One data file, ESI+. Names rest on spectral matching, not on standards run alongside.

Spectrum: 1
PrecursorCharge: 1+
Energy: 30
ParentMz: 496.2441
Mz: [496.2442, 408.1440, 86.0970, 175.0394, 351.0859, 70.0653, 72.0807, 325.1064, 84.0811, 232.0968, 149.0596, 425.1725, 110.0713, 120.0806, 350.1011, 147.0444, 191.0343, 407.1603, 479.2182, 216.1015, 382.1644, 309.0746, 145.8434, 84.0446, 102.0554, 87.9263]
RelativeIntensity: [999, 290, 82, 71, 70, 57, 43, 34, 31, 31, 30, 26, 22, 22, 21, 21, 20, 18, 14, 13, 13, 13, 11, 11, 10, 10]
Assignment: Likely formula C27H33N3O6 ([M+H]+, ion C27H34N3O6+). It comes off at 8.4 min.
Candidates for C27H33N3O6 [M+H]+, with the chance of each: COc1ccc2cc1Oc1cc(cc(OC)c1O)C=CC(=O)NCCCCNCCCNC(=O)C=C2 (0.07) | COc1cc2ccc1Oc1cc(cc(OC)c1O)C=CC(=O)NCCCCNCCCNC(=O)C=C2 (in silico) (0.05) | COc1c2ccc(c1OC)Oc1cc(ccc1O)C=CC(=O)NCCCNCCCCNC(=O)C=C2 (0.04) | not listed (0.84)

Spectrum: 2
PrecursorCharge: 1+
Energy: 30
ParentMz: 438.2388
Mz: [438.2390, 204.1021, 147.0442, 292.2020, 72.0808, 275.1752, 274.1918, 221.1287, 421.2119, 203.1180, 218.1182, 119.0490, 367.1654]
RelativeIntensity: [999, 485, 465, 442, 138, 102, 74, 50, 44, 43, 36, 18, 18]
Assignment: Peaks explained: 292.2020 C16H26N3O2+, 204.1021 C12H14NO2+, 147.0442 C9H7O2+, 72.0808 C4H10N+. Composition C25H32N3O4+; not identified further. It comes off at 8.4 min.

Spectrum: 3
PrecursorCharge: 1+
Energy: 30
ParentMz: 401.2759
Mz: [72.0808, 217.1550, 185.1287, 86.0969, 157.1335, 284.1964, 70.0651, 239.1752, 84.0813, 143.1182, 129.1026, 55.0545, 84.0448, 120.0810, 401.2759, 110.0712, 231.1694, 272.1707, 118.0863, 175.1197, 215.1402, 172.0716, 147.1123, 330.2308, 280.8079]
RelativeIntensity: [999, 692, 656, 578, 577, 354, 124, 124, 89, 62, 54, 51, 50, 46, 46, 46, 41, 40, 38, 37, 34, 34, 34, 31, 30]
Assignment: Likely formula C19H36N4O5 ([M+H]+, ion C19H37N4O5+). Class: Polypeptides. It comes off at 8.4 min.
Candidates for C19H36N4O5 [M+H]+, with the chance of each: CCC(C)C(NC(=O)C(C)N)C(=O)NC(C(=O)NC(C(=O)O)C(C)C)C(C)C (0.29) | CC(C)CC(NC(=O)C(C)N)C(=O)NC(C(=O)NC(C(=O)O)C(C)C)C(C)C (in silico) (0.03) | not listed (0.68)

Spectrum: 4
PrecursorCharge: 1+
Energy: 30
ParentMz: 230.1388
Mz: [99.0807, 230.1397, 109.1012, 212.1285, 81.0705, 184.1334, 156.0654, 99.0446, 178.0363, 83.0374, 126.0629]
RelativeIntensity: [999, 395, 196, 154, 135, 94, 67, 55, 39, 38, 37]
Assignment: Composition C11H20NO4+; not identified further. Class: Carboxylic acids and derivatives. It comes off at 8.4 min.

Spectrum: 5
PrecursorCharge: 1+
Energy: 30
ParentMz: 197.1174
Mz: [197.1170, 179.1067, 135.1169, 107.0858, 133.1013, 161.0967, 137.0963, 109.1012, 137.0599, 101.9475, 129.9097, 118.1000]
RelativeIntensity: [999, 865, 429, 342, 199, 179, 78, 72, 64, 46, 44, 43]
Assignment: C11H16O3, seen as [M+H]+. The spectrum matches Loliolide, CC1(C)CC(O)CC2(C)OC(=O)C=C12 (MSI level 2). (Organoheterocyclic compounds / Benzofurans). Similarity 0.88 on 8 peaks. It comes off at 8.4 min.

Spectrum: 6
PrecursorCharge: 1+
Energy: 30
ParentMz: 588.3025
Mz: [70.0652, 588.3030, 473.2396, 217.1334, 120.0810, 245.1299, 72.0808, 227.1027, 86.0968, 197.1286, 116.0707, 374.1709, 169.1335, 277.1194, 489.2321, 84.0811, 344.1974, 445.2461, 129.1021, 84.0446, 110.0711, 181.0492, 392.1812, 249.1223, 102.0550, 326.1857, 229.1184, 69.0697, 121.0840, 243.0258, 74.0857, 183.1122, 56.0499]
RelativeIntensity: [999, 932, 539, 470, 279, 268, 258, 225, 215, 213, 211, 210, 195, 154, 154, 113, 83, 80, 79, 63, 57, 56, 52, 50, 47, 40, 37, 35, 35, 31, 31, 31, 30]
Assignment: Likely formula C29H41N5O8 ([M+H]+, ion C29H42N5O8+). It comes off at 8.5 min.
Candidates for C29H41N5O8 [M+H]+, with the chance of each: CC(C)C(N)C(=O)N1CCCC1C(=O)NC(Cc1ccccc1)C(=O)NC(CCC(=O)O)C(=O)N1CCCC1C(=O)O (in silico) (0.21) | not listed (0.79)

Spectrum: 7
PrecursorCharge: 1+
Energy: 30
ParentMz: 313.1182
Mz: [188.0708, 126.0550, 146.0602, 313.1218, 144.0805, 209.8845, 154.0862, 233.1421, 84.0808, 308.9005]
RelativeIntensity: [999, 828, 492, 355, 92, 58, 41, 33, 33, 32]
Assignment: Fragment formulas: 188.0708 C11H10NO2+, 146.0602 C9H8NO+, 126.0550 C6H8NO2+. Likely formula C17H16N2O4 ([M+H]+, ion C17H17N2O4+). It comes off at 8.5 min.
Candidates for C17H16N2O4 [M+H]+, with the chance of each: Calipyridone C, Cc1cc(O)cc(=O)n1C(Cc1c[nH]c2ccccc12)C(=O)O (0.50) | not listed (0.50)

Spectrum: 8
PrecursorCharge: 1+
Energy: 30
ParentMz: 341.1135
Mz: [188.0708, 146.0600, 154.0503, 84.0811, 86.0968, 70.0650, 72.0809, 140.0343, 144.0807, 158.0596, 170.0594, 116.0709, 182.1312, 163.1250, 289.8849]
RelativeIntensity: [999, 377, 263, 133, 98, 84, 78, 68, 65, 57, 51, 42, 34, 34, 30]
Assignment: Peaks explained: 188.0708 C11H10NO2+, 154.0503 C7H8NO3+, 146.0600 C9H8NO+, 84.0811 C5H10N+, 72.0809 C4H10N+, 70.0650 C4H8N+. Best ion formula, uncertain: C18H17N2O5+. It comes off at 8.5 min.

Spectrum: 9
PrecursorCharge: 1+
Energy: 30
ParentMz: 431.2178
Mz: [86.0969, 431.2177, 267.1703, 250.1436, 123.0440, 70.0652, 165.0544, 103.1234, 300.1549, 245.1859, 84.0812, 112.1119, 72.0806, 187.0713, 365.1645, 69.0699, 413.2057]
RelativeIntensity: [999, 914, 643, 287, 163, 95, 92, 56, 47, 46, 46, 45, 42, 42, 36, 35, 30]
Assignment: Fragment formulas: 267.1703 C14H23N2O3+, 250.1436 C14H20NO3+, 86.0969 C5H12N+. Likely formula C23H30N2O6 ([M+H]+, ion C23H31N2O6+). Class: Phenols. It comes off at 8.5 min.
Candidates for C23H30N2O6 [M+H]+, with the chance of each: O=C(CCc1ccc(O)c(O)c1)NCCCCCNC(=O)CCc1ccc(O)c(O)c1 (in silico) (0.20) | not listed (0.80)

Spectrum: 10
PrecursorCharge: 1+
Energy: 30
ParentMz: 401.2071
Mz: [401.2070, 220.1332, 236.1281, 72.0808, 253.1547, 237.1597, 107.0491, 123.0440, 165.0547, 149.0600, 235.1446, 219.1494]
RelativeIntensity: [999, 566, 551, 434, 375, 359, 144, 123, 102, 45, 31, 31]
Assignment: Fragments: 253.1547 C13H21N2O3+, 237.1597 C13H21N2O2+, 236.1281 C13H18NO3+, 220.1332 C13H18NO2+, 107.0491 C7H7O+, 72.0808 C4H10N+. Composition C22H29N2O5+; not identified further. Class: Phenols. It comes off at 8.5 min.

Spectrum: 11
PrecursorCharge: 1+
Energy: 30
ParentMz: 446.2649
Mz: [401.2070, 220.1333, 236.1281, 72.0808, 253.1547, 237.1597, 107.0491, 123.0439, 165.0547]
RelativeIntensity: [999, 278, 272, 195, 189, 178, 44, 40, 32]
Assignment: Assigned ions: 401.2070 C22H29N2O5+, 220.1333 C13H18NO2+. Best ion formula, uncertain: C24H36N3O5+. It comes off at 8.5 min.

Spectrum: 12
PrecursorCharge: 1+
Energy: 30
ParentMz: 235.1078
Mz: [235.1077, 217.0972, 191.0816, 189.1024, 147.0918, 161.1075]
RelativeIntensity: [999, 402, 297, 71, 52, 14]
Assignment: Composition C12H15N2O3+; not identified further. It comes off at 8.5 min.

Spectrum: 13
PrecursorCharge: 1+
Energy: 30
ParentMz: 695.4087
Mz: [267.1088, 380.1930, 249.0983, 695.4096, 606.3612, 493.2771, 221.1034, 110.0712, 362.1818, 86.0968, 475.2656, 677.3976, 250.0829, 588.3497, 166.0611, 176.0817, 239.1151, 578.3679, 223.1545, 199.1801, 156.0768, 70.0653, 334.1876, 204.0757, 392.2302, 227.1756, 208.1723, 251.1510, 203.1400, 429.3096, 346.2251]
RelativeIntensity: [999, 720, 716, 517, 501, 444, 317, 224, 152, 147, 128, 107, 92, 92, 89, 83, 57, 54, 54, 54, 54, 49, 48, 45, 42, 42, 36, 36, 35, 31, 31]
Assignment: Likely formula C32H54N8O9 ([M+H]+, ion C32H55N8O9+). Class: Polypeptides. It comes off at 8.5 min.

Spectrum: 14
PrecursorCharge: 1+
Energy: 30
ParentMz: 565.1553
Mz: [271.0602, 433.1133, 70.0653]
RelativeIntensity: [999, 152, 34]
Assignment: Likely formula C26H28O14 ([M+H]+, ion C26H29O14+). It comes off at 8.5 min.
Candidates for C26H28O14 [M+H]+, with the chance of each: Apiin, O=c1cc(-c2ccc(O)cc2)oc2cc(OC3OC(CO)C(O)C(O)C3OC3OCC(O)(CO)C3O)cc(O)c12 (0.12) | Ambocin, O=c1c(-c2ccc(O)cc2)coc2cc(OC3OC(COC4OCC(O)(CO)C4O)C(O)C(O)C3O)cc(O)c12 (0.04) | not listed (0.84)

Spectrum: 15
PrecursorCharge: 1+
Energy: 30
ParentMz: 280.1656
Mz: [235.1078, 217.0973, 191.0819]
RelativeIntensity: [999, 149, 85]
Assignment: Best ion formula, uncertain: C14H22N3O3+. It comes off at 8.5 min.

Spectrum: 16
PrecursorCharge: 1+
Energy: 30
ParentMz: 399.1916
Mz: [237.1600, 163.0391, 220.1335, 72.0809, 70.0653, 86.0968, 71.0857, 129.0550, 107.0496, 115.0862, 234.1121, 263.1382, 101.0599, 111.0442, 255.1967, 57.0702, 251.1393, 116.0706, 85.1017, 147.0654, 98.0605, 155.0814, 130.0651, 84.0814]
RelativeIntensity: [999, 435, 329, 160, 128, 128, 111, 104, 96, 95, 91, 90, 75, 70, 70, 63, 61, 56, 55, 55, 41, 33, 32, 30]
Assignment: Likely formula C22H26N2O5 ([M+H]+, ion C22H27N2O5+). Class: Cinnamic acids and derivatives. It comes off at 8.5 min.
Candidates for C22H26N2O5 [M+H]+, with the chance of each: O=C(C=Cc1ccc(O)c(O)c1)NCCCCNC(=O)CCc1ccc(O)cc1 (in silico) (0.22) | not listed (0.78)

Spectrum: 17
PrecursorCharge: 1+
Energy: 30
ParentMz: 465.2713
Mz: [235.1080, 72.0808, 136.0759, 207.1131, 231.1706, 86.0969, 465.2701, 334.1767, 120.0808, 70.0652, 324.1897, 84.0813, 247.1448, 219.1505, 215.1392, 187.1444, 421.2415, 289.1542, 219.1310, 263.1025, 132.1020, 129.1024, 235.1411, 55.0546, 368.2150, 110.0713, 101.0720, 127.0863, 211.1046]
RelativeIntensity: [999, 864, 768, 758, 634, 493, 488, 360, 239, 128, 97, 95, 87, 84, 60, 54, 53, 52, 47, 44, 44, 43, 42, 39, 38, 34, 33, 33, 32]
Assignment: Likely formula C23H36N4O6 ([M+H]+, ion C23H37N4O6+). It comes off at 8.5 min.

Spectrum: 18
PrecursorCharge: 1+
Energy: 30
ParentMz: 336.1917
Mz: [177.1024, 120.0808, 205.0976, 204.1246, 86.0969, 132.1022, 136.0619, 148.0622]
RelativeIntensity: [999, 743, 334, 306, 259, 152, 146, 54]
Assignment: Likely formula C17H25N3O4 ([M+H]+, ion C17H26N3O4+). It comes off at 8.5 min.
Candidates for C17H25N3O4 [M+H]+, with the chance of each: Gly-Phe-Leu, CC(C)CC(NC(=O)C(Cc1ccccc1)NC(=O)CN)C(=O)O (0.20) | Gly-Phe-Ile, CCC(C)C(NC(=O)C(Cc1ccccc1)NC(=O)CN)C(=O)O (0.06) | Phe-Gly-Leu, CC(C)CC(NC(=O)CNC(=O)C(N)Cc1ccccc1)C(=O)O (0.03) | not listed (0.71)

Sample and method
Mass spectrometer: Thermo Q Exactive Orbitrap
Run type: pooled QC
This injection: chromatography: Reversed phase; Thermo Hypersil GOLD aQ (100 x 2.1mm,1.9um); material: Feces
Data set: An anaerobic pathogen operates oxidative metabolism to colonize the inflamed intestine
